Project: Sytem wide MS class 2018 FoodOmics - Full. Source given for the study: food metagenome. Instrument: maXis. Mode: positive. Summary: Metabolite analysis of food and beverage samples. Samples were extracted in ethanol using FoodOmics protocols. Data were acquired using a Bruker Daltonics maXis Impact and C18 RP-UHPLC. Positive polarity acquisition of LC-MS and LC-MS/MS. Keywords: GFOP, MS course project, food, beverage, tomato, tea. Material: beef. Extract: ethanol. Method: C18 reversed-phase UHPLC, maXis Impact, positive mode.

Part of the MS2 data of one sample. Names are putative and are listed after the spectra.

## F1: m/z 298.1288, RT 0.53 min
234.113;999 (C13H16NO3+ loss of CH2O2 + H2O)
262.107;434 (C14H16NO4+ loss of 2 H2O)
120.081;404 (C8H10N+ loss of C6H10O6)
132.081;360 (C9H10N+ loss of C5H10O6)
131.056;271
216.101;235 (C13H14NO2+ loss of CH6O4)
144.081;235 (C10H10N+ loss of C4H10O6)
130.065;227 (C9H8N+ loss of C5H12O6)
156.080;175
280.118;153 (C14H18NO5+ loss of H2O)
198.091;129 (C13H12NO+ loss of CH8O5)
162.092;121 (C10H12NO+ loss of C4H8O5)
235.116;115
103.054;105 (C8H7+ loss of C6H13NO6)
91.054;89 (C7H7+)
105.069;88
174.091;72 (C11H12NO+ loss of C3H8O5)
87.031;65
170.095;65
263.111;62
107.049;54 (C7H7O+ loss of C7H13NO5)
121.084;51
134.096;50 (C9H12N+ loss of C5H8O6)
244.098;45 (C14H14NO3+ loss of 3 H2O)
166.086;38
112.040;37
168.079;35
133.085;34
146.095;34
149.059;32
217.104;30
178.086;30
281.123;28
252.123;27
220.095;26
143.082;25
## F2: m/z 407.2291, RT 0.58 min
213.124;999 (C10H17N2O3+ loss of C10H14N2O2)
310.177;723 (C15H24N3O4+ loss of C5H7NO)
126.054;406 (C4H6N4O+•)
407.228;306 (C20H31N4O5+ precursor)
98.060;265 (C5H8NO+)
195.112;241
214.131;140
116.070;130
311.182;127
167.118;125 (C9H15N2O+)
276.078;67
70.066;63
141.103;60 (C7H13N2O+)
208.063;50
201.124;48 (C9H17N2O3+)
196.115;46
## F3: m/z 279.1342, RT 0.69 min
136.075;999 (C8H10NO+ tyrosine immonium)
119.050;269 (C8H7O+ loss of C6H12N2O3)
116.070;262 (C5H10NO2+ (piece *N1CCCC1C(=O)O))
91.053;132
147.041;58 (C4H7N2O4+ loss of C10H12)
137.078;54
## F4: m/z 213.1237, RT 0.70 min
123.092;999 (C7H11N2+ loss of C3H6O3)
135.092;550 (C8H11N2+ loss of C2H6O3)
149.107;543 (C9H13N2+ loss of CH2O2 + H2O)
177.102;383 (C10H13N2O+ loss of 2 H2O)
122.084;314 (C7H10N2+•)
147.091;296 (C9H11N2+ loss of CH6O3)
213.124;181 (C10H17N2O3+ precursor)
195.112;115
165.104;97
124.098;90
121.077;79 (C7H9N2+ loss of C3H8O3)
136.097;79
151.088;75
148.101;53
139.088;45
134.082;42 (C5H12NO3+ loss of C5H5N)
80.049;40 (C5H6N+ loss of C5H11NO3)
## F5: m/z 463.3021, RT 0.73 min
232.154;999 (C11H22NO4+)
173.080;168 (C8H13O4+)
85.029;165 (C4H5O2+)
233.156;138
144.102;36
## F6: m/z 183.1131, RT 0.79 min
152.094;999 (C8H12N2O+•)
136.099;895 (C8H12N2+•)
151.087;437 (C8H11N2O+ loss of CH4O)
135.091;208
137.103;197
165.104;195
153.101;182
123.091;165 (C7H11N2+ loss of C2H4O2)
137.071;149 (C7H9N2O+ loss of C2H6O)
183.112;143 (C9H15N2O2+ precursor)
124.097;97
121.077;57 (C7H9N2+ loss of C2H6O2)
94.065;56 (C6H8N+ loss of C3H7NO2)
147.089;41
110.083;40
109.075;38
108.079;37
154.074;35
167.082;26
122.084;25
138.071;25
107.062;23
## F7: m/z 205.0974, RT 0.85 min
146.060;999 (C9H8NO+ loss of C2H5NO)
118.065;933 (C8H8N+ (piece *c1c[nH]c2ccccc12))
143.073;508 (C10H9N+•)
144.080;478
132.081;285 (C9H10N+ (piece *Cc1c[nH]c2ccccc12))
142.065;205 (C10H8N+ loss of CH5NO2)
115.054;203 (C9H7+ loss of C2H6N2O2)
170.060;189 (C11H8NO+ loss of H2O + NH3)
130.065;183 (C9H8N+ indolylmethyl (quinolinium))
188.071;160 (C11H10NO2+ loss of NH3)
159.092;140 (C10H11N2+ tryptophan immonium)
117.058;129 (C8H7N+•)
147.062;82
119.067;63
91.055;56 (C7H7+ loss of C4H6N2O2)
145.083;39
155.061;35
160.078;34
116.056;34
171.064;26
## F8: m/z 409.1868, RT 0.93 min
188.071;999 (C11H10NO2+)
146.059;306 (C7H6N4+•)
205.096;156 (C11H13N2O2+)
213.126;149 (C13H15N3+•)
189.075;122
159.094;59
126.054;56
144.080;52
## F9: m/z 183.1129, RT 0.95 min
123.091;999 (C7H11N2+ loss of C2H4O2)
122.083;536 (C7H10N2+•)
135.091;367
136.099;267 (C8H12N2+•)
121.077;234 (C7H9N2+ loss of C2H6O2)
165.103;230 (C9H13N2O+ loss of H2O)
183.112;127 (C9H15N2O2+ precursor)
139.086;115 (C7H11N2O+ loss of C2H4O)
124.095;107
147.092;81 (C9H11N2+ loss of 2 H2O)
109.074;51
80.049;44 (C5H6N+ loss of C4H9NO2)
137.104;43
106.066;41 (C7H8N+ loss of C2H7NO2)
107.060;40
110.083;40
108.069;36
166.106;32
82.066;31
94.065;28
81.057;25
132.069;25
96.066;21
## F10: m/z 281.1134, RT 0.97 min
120.080;999 (C8H10N+ phenylalanine immonium)
175.087;209 (C10H11N2O+ loss of C3H6O4)
200.070;206 (C12H10NO2+ loss of CH7NO3)
103.055;91 (C8H7+ loss of C5H10N2O5)
121.083;80
91.053;77 (C7H7+ benzyl/tropylium)
182.059;72
144.080;72 (C10H10N+ loss of C3H7NO5)
166.086;66 (C9H12NO2+ loss of C4H5NO3)
172.075;56 (C11H10NO+ loss of C2H7NO4)
88.040;49 (C3H6NO2+ loss of C10H11NO3)
131.048;48
130.063;46
147.093;40
123.090;37
104.056;35
149.058;30
## F11: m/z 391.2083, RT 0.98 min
230.140;999 (C11H20NO4+ loss of C6H11NO4)
355.188;219 (C17H27N2O6+ loss of 2 H2O)
212.127;125
307.168;121
231.142;106
248.148;69
164.107;54 (C10H14NO+)
356.187;48
242.106;45
309.177;43
229.155;42 (C11H21N2O3+ loss of C6H10O5)
128.105;41
373.201;39
213.133;37
194.116;36
110.072;34
144.067;34
170.117;32
232.145;32
357.200;30
## F12: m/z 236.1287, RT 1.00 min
119.073;999 (C8H9N+•)
190.124;533 (C12H16NO+ loss of CH2O2)
172.113;201 (C12H14N+ loss of CH2O2 + H2O)
118.065;190 (C8H8N+ loss of C5H10O3)
103.055;174 (C8H7+ loss of C5H11NO3)
120.078;156
191.128;136
91.054;105 (C7H7+ loss of C6H11NO3)
79.056;60
107.046;44
## F13: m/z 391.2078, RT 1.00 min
230.140;999 (C11H20NO4+ loss of C6H11NO4)
355.186;208 (C17H27N2O6+ loss of 2 H2O)
307.167;184 (C16H23N2O4+ loss of CH8O4)
212.128;79 (C11H18NO3+ loss of C6H13NO5)
248.149;78 (C11H22NO5+ loss of C6H9NO3)
231.140;72
373.197;64 (C17H29N2O7+ loss of H2O)
116.072;54
242.102;46 (C11H16NO5+ loss of C6H15NO3)
308.166;39
309.182;37
164.108;36
194.118;31
243.108;29
110.070;27
229.155;26
166.121;25
165.108;24
## F14: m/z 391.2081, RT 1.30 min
230.139;999 (C11H20NO4+ loss of C6H11NO4)
307.167;269 (C16H23N2O4+ loss of CH8O4)
355.189;221 (C17H27N2O6+ loss of 2 H2O)
231.142;196
216.122;179
150.092;173 (C9H12NO+)
212.129;152 (C11H18NO3+ loss of C6H13NO5)
309.181;139 (C16H25N2O4+ loss of CH6O4)
164.106;104
198.111;90
182.117;71 (C10H16NO2+)
213.132;57
373.197;57 (C17H29N2O7+ loss of H2O)
308.168;55
357.202;54
337.176;53 (C17H25N2O5+ loss of 3 H2O)
339.196;50
194.116;48
229.155;48 (C11H21N2O3+ loss of C6H10O5)
248.146;48
128.105;46
242.100;43
116.072;41
156.100;36
263.179;36
138.053;35
231.170;35
168.100;34
114.090;34
356.197;31
170.119;25
217.125;24
180.100;24
## F15: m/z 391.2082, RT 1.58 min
230.139;999 (C11H20NO4+ loss of C6H11NO4)
355.188;283 (C17H27N2O6+ loss of 2 H2O)
307.165;219 (C16H23N2O4+ loss of CH8O4)
212.128;216 (C11H18NO3+ loss of C6H13NO5)
231.143;94
128.107;75 (C7H14NO+)
248.146;59
116.071;58 (C5H10NO2+)
242.102;53 (C11H16NO5+ loss of C6H15NO3)
373.195;49
## F16: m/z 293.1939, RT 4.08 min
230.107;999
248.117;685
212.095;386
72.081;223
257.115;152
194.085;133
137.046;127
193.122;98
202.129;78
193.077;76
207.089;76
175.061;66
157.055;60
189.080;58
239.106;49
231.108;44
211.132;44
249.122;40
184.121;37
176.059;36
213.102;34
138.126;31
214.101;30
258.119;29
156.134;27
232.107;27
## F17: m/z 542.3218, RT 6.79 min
483.249;999 (C23H41NaO7P+ loss of C3H9N)
184.073;292
484.252;234
104.108;220 (C5H14NO+)
146.982;189 (C2H5NaO4P+)
542.323;163
337.274;101 (C21H37O3+)
338.276;41
485.253;30
439.219;30
86.096;23
## F18: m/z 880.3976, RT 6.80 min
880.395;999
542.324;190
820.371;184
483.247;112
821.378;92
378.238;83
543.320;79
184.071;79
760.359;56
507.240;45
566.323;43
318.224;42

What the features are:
F1 (298.1288): C14H20NO6+; most likely C14H19NO6 as [M+H]+. No structure assigned. Class: Carboxylic acids and derivatives. Estimated probability 0.99.
Ranked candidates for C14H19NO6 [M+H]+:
- 28% O=C(O)C(Cc1ccccc1)NCC1(O)OCC(O)C1O
- 5% O=CC(NC(Cc1ccccc1)C(=O)O)C(O)C(O)CO (in silico)
- 3% O=C(O)C(Cc1ccccc1)N=CC(O)C(O)C(O)CO (in silico)
- 64% something else
F2 (407.2291): C20H31N4O5+; most likely C20H30N4O5 as [M+H]+. No structure assigned. Estimated probability 0.99.
Ranked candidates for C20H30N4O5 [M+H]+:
- 22% O=C(O)C1CCCN1C(=O)C1CCCN1C(=O)C1CCCN1C(=O)C1CCCN1 (in silico)
- 4% O=C(OC(=O)C1CCCN1C(=O)C1CCCN1)C1CCCN1C(=O)C1CCCN1
- 74% something else
F3 (279.1342): C14H18N2O4, seen as [M+H]+. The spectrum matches tyrosyl-proline, NC(Cc1ccc(O)cc1)C(=O)N1CCCC1C(=O)O (MSI level 2). Belongs to Organic acids and derivatives > Carboxylic acids and derivatives.
F4 (213.1237): C10H17N2O3+; most likely C10H16N2O3 as [M+H]+. No structure assigned. Class: Diazines. Estimated probability 0.99.
Ranked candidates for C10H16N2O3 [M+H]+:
- 13% 4-(5,6-dimethylpyrazin-2-yl)butane-1,2,3-triol, Cc1ncc(CC(O)C(O)CO)nc1C
- 6% Cc1cnc(C)c(CC(O)C(O)CO)n1 (in silico)
- 3% Cc1cnc(CC(O)C(O)CO)c(C)n1 (in silico)
- 78% something else
F5 (463.3021): Ion formula C22H43N2O8+; adduct and structure open. Estimated probability 0.97.
F6 (183.1131): C9H15N2O2+; most likely C9H14N2O2 as [M+H]+. No structure assigned. Estimated probability 0.97.
Ranked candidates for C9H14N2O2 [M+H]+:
- 17% Cc1nc(C)c(C(O)CO)nc1C (in silico)
- 10% 2-[5-(2-hydroxyethyl)-6-methylpyrazin-2-yl]ethanol, Cc1nc(CCO)cnc1CCO
- 73% something else
F7 (205.0974): Putatively Tryptophan (C11H12N2O2, [M+H]+): NC(Cc1c[nH]c2ccccc12)C(=O)O. Compound class: Organoheterocyclic compounds > Indoles and derivatives.
F8 (409.1868): Ion formula C22H25N4O4+; adduct and structure open. Estimated probability 0.99.
Ranked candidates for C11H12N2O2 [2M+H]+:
- 30% Tryptophan, NC(Cc1c[nH]c2ccccc12)C(=O)O
- 70% something else
F9 (183.1129): C9H15N2O2+; most likely C9H14N2O2 as [M+H]+. No structure assigned. Class: Diazines. Estimated probability 0.91.
Ranked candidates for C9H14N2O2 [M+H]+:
- 6% Cc1cnc(C)c(CC(O)CO)n1 (in silico)
- 4% Cc1cnc(CC(O)CO)c(C)n1 (in silico)
- 4% 3-(5,6-dimethylpyrazin-2-yl)propane-1,2-diol, Cc1ncc(CC(O)CO)nc1C (in silico)
- 86% something else
F10 (281.1134): [M+H]+ of Asp-Phe (C13H16N2O5); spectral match. NC(CC(=O)O)C(O)=NC(Cc1ccccc1)C(=O)O
F11 (391.2083): C17H31N2O8+; most likely C17H30N2O8 as [M+H]+. No structure assigned. Class: Carboxylic acids and derivatives. Estimated probability 0.93.
Ranked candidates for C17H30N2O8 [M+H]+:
- 17% CC(C)CC(NCC(=O)C(O)C(O)C(O)CO)C(=O)N1CCCC1C(=O)O (in silico)
- 3% CCC(C)C(NCC(=O)C(O)C(O)C(O)CO)C(=O)N1CCCC1C(=O)O (in silico)
- 80% something else
F12 (236.1287): C13H18NO3+; most likely C13H17NO3 as [M+H]+. No structure assigned.
Ranked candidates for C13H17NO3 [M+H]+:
- 19% CC(=O)C(C)NC(Cc1ccccc1)C(=O)O (in silico)
- 81% something else
F13 (391.2078): C17H31N2O8+; most likely C17H30N2O8 as [M+H]+. No structure assigned. Class: Carboxylic acids and derivatives. Estimated probability 0.93.
Ranked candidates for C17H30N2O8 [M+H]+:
- 17% CC(C)CC(NCC(=O)C(O)C(O)C(O)CO)C(=O)N1CCCC1C(=O)O (in silico)
- 3% CCC(C)C(NCC(=O)C(O)C(O)C(O)CO)C(=O)N1CCCC1C(=O)O (in silico)
- 80% something else
F14 (391.2081): C17H31N2O8+; most likely C17H30N2O8 as [M+H]+. No structure assigned. Class: Carboxylic acids and derivatives. Estimated probability 0.92.
Ranked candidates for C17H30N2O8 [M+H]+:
- 17% CC(C)CC(NCC(=O)C(O)C(O)C(O)CO)C(=O)N1CCCC1C(=O)O (in silico)
- 3% CCC(C)C(NCC(=O)C(O)C(O)C(O)CO)C(=O)N1CCCC1C(=O)O (in silico)
- 80% something else
F15 (391.2082): C17H31N2O8+; most likely C17H30N2O8 as [M+H]+. No structure assigned. Class: Carboxylic acids and derivatives. Estimated probability 0.92.
Ranked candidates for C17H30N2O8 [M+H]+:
- 17% CC(C)CC(NCC(=O)C(O)C(O)C(O)CO)C(=O)N1CCCC1C(=O)O (in silico)
- 3% CCC(C)C(NCC(=O)C(O)C(O)C(O)CO)C(=O)N1CCCC1C(=O)O (in silico)
- 80% something else
F16 (293.1939): No annotation.
F17 (542.3218): C26H50NNaO7P+; most likely C26H50NO7P as [M+Na]+. No structure assigned. Class: Glycerophospholipids. Estimated probability 0.99.
F18 (880.3976): Unassigned.
